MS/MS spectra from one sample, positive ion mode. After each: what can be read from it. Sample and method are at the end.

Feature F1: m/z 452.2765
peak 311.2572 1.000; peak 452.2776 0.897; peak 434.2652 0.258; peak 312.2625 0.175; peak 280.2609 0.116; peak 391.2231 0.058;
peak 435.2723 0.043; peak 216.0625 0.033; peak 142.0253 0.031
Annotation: lysophosphatidylethanolamine; LPE 16:1; C21H42NO7P; [M+H]+. Retention 473 s.
Peak assignments: 452.2776 C21H43NO7P+ precursor | 434.2652 C21H41NO6P+ loss of H2O | 391.2231 C19H36O6P+ loss of C2H7NO | 311.2572 C19H35O3+ | 280.2609 C18H34NO+

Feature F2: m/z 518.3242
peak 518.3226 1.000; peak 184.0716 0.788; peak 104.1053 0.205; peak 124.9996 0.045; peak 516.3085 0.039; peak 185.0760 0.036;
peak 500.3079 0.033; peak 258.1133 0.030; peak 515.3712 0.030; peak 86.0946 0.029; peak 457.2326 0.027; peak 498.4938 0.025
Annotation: LPC 18:3, C26H48NO7P, [M+H]+; lysophosphatidylcholine by its class-specific fragments. Retention 473 s.
Peak assignments: 518.3226 C26H49NO7P+ precursor | 500.3079 C26H47NO6P+ loss of H2O | 184.0716 C5H15NO4P+ | 124.9996 C2H6O4P+

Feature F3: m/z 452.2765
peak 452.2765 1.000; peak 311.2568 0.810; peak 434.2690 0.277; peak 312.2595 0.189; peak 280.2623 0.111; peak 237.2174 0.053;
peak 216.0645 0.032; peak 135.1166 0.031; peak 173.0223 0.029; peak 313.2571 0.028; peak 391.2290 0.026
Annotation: [M+H]+ of LPE 16:1, C21H42NO7P (rule-based lipid annotation). Retention 474 s.
Peak assignments: 452.2765 C21H43NO7P+ precursor | 311.2568 C19H35O3+ | 280.2623 C18H34NO+

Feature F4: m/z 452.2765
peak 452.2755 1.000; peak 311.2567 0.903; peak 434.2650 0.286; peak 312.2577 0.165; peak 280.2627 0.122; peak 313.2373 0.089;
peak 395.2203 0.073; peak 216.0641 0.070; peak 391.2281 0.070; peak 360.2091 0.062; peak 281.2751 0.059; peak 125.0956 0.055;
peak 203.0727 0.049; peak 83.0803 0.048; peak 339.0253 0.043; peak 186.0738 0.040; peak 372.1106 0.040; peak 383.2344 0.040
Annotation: Lipid: LPE 16:1 (C21H42NO7P, [M+H]+). Retention 475 s.
Peak assignments: 452.2755 C21H43NO7P+ precursor | 434.2650 C21H41NO6P+ loss of H2O | 313.2373 C18H33O4+ | 311.2567 C19H35O3+ | 280.2627 C18H34NO+ | 186.0738 C8H12NO4+ | 125.0956 C8H13O+

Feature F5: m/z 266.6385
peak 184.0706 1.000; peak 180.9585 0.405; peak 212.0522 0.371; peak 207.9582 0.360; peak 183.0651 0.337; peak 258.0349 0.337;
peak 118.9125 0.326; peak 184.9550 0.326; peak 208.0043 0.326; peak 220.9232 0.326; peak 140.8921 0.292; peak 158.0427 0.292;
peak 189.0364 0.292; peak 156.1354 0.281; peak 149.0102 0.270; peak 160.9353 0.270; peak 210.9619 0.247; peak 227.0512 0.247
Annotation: Not annotated. Retention 477 s.

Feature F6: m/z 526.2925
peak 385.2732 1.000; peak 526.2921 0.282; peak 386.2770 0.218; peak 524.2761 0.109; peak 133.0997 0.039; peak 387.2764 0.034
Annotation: LPE 22:6, C27H44NO7P, [M+H]+; lysophosphatidylethanolamine by its class-specific fragments. Retention 484 s.
Peak assignments: 526.2921 C27H45NO7P+ precursor | 385.2732 C25H37O3+

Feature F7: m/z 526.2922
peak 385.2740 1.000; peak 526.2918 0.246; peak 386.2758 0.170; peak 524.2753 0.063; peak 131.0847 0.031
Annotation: Fragments are those of a lysophosphatidylethanolamine. Mass fits LPE 22:6, C27H44NO7P, as [M+H]+. Retention 485 s.

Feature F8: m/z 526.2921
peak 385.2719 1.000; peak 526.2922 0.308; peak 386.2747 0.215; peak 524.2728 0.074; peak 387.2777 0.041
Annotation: Lipid: LPE 22:6 (C27H44NO7P, [M+H]+). Retention 486 s.
Peak assignments: 526.2922 C27H45NO7P+ precursor | 385.2719 C25H37O3+

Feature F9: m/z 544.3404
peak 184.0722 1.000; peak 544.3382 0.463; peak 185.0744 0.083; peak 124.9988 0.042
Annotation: Lipid: LPC 20:4 (C28H50NO7P, [M+H]+). Retention 486 s.
Peak assignments: 544.3382 C28H51NO7P+ precursor | 184.0722 C5H15NO4P+ | 124.9988 C2H6O4P+

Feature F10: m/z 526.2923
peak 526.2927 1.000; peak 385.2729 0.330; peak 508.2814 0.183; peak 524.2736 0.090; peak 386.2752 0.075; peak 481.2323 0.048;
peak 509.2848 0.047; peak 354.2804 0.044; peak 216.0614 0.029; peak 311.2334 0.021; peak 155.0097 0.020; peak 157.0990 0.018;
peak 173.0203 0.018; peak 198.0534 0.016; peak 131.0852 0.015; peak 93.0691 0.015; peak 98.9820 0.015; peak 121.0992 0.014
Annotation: Fragments are those of a lysophosphatidylethanolamine. Mass fits LPE 22:6, C27H44NO7P, as [M+H]+. The chain is known only by its carbons and double bonds. Retention 490 s.
Peak assignments: 526.2927 C27H45NO7P+ precursor | 508.2814 C27H43NO6P+ loss of H2O | 481.2323 C25H38O7P+ loss of C2H7N | 385.2729 C25H37O3+ | 216.0614 C5H15NO6P+ | 198.0534 C12H8NO2+ | 173.0203 C3H10O6P+ | 155.0097 C3H8O5P+ | 131.0852 C10H11+ | 93.0691 C7H9+

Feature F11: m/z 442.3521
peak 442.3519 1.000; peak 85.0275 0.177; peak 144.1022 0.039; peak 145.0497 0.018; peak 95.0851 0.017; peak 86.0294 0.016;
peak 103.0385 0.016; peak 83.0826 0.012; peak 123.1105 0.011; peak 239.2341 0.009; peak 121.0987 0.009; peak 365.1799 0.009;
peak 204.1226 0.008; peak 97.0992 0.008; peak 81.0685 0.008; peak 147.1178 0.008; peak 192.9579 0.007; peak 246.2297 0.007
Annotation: Fragments are those of a acylcarnitine. Mass fits CAR 18:1;O, C25H47NO5, as [M+H]+. Retention 490 s.
Peak assignments: 442.3519 C25H48NO5+ precursor | 239.2341 C16H31O+ | 204.1226 C9H18NO4+ | 103.0385 C4H7O3+ | 95.0851 C7H11+ | 85.0275 C4H5O2+ | 81.0685 C6H9+

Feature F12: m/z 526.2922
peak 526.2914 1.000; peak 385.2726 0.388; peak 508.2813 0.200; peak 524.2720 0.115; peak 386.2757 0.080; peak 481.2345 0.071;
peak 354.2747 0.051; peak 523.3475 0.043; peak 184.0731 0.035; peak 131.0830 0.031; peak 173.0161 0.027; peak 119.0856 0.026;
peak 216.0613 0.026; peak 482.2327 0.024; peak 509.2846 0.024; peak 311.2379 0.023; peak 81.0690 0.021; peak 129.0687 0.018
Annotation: Composition C27H45NO7P+; not identified further. Class: Glycerophospholipids. (p = 1.00). Retention 491 s.
Peak assignments: 526.2914 C27H45NO7P+ precursor | 508.2813 C27H43NO6P+ loss of H2O | 481.2345 C25H38O7P+ loss of C2H7N | 385.2726 C25H37O3+ | 216.0613 C5H15NO6P+ | 184.0731 C5H15NO4P+ | 129.0687 C10H9+ | 119.0856 C9H11+ | 81.0690 C6H9+

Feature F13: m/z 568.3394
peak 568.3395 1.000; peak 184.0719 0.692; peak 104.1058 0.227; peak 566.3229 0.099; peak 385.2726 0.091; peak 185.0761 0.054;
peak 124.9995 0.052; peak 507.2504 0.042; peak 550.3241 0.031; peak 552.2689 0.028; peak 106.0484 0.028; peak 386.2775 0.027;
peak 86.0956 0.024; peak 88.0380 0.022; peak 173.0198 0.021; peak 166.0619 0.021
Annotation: Lipid: LPC 22:6 (C30H50NO7P, [M+H]+). Retention 493 s.
Peak assignments: 568.3395 C30H51NO7P+ precursor | 550.3241 C30H49NO6P+ loss of H2O | 385.2726 C25H37O3+ | 184.0719 C5H15NO4P+ | 124.9995 C2H6O4P+ | 106.0484 C3H8NO3+ | 104.1058 C5H14NO+

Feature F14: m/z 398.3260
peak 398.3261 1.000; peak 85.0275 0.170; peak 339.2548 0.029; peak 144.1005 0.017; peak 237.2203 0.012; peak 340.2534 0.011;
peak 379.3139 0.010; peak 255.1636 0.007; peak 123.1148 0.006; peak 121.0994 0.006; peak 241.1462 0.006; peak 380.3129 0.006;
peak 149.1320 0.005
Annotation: C23H44NO4+; most likely C23H44NO4 as [M]+. No structure assigned. Class: Fatty Acyls. (p = 0.97). Retention 494 s.
Peak assignments: 398.3261 C23H44NO4+ precursor | 237.2203 C16H29O+ | 144.1005 C7H14NO2+ | 85.0275 C4H5O2+

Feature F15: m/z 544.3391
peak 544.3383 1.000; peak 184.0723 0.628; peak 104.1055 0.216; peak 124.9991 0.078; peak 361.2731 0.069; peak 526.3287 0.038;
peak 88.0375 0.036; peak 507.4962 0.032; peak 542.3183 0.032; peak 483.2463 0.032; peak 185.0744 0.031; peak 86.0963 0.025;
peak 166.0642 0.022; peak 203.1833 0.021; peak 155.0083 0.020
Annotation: LPC 20:4, C28H50NO7P, [M+H]+; lysophosphatidylcholine by its class-specific fragments. Retention 495 s.
Peak assignments: 544.3383 C28H51NO7P+ precursor | 526.3287 C28H49NO6P+ loss of H2O | 361.2731 C23H37O3+ | 184.0723 C5H15NO4P+ | 124.9991 C2H6O4P+ | 104.1055 C5H14NO+ | 86.0963 C5H12N+

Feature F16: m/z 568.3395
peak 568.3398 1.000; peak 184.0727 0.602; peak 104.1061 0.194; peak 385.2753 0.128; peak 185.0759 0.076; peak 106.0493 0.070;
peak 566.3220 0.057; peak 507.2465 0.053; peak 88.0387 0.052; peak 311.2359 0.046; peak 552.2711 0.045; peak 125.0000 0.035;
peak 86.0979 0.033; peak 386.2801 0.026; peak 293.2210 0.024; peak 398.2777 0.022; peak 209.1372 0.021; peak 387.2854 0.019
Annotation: LPC 22:6, C30H50NO7P, [M+H]+; lysophosphatidylcholine by its class-specific fragments. Double-bond position and branching are not determined. Retention 495 s.
Peak assignments: 568.3398 C30H51NO7P+ precursor | 385.2753 C28H35N+• | 311.2359 C22H31O+ | 293.2210 C15H34O3P+ | 184.0727 C5H15NO4P+ | 125.0000 C2H6O4P+ | 106.0493 C3H8NO3+ | 104.1061 C5H14NO+ | 88.0387 C3H6NO2+

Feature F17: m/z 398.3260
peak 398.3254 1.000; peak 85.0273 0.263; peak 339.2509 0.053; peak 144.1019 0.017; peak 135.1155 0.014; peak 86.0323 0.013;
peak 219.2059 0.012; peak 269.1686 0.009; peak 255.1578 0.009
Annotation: Lipid: CAR 16:1 (C23H43NO4, [M+H]+). Double-bond position and branching are not determined. Retention 495 s.
Peak assignments: 398.3254 C23H44NO4+ precursor | 339.2509 C20H35O4+ loss of C3H9N | 144.1019 C7H14NO2+ | 135.1155 C10H15+ | 85.0273 C4H5O2+

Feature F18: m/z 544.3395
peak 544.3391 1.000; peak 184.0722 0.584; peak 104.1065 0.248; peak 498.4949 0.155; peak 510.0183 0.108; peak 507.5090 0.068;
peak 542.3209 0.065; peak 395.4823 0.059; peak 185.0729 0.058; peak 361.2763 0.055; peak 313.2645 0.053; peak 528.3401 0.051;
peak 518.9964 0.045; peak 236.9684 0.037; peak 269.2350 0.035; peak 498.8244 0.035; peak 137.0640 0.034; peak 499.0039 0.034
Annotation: Lipid: LPC 20:4 (C28H50NO7P, [M+H]+). Retention 496 s.
Peak assignments: 544.3391 C28H51NO7P+ precursor | 184.0722 C5H15NO4P+ | 104.1065 C5H14NO+

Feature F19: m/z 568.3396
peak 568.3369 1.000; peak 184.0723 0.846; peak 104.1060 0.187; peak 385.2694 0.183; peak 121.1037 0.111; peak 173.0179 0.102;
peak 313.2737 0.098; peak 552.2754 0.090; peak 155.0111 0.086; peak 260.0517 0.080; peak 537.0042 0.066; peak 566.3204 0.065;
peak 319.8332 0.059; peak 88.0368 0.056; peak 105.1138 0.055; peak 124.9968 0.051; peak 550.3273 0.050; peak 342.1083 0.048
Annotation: Level 3: LPC 22:6 | C30H50NO7P | [M+H]+. Retention 496 s.
Peak assignments: 568.3369 C30H51NO7P+ precursor | 550.3273 C30H49NO6P+ loss of H2O | 342.1083 C15H21NO6P+ | 184.0723 C5H15NO4P+ | 104.1060 C5H14NO+

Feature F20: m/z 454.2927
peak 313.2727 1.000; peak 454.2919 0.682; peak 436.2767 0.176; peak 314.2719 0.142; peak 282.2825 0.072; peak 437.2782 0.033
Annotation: Fragments are those of a lysophosphatidylethanolamine. Mass fits LPE 16:0, C21H44NO7P, as [M+H]+. Retention 501 s.
Peak assignments: 454.2919 C21H45NO7P+ precursor | 313.2727 C19H37O3+

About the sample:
Sample origin: Mus musculus
Mass spectrometer: Bruker impact HD (Q-TOF)
Study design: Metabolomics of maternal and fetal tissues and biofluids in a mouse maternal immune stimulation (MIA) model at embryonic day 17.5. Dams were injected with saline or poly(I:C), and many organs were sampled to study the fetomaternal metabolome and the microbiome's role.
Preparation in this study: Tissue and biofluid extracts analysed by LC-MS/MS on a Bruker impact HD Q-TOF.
Time: embryonic day 17.5
Project: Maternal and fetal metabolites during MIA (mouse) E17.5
Tags: Microbiome, pregnancy, fetomaternal
Accession: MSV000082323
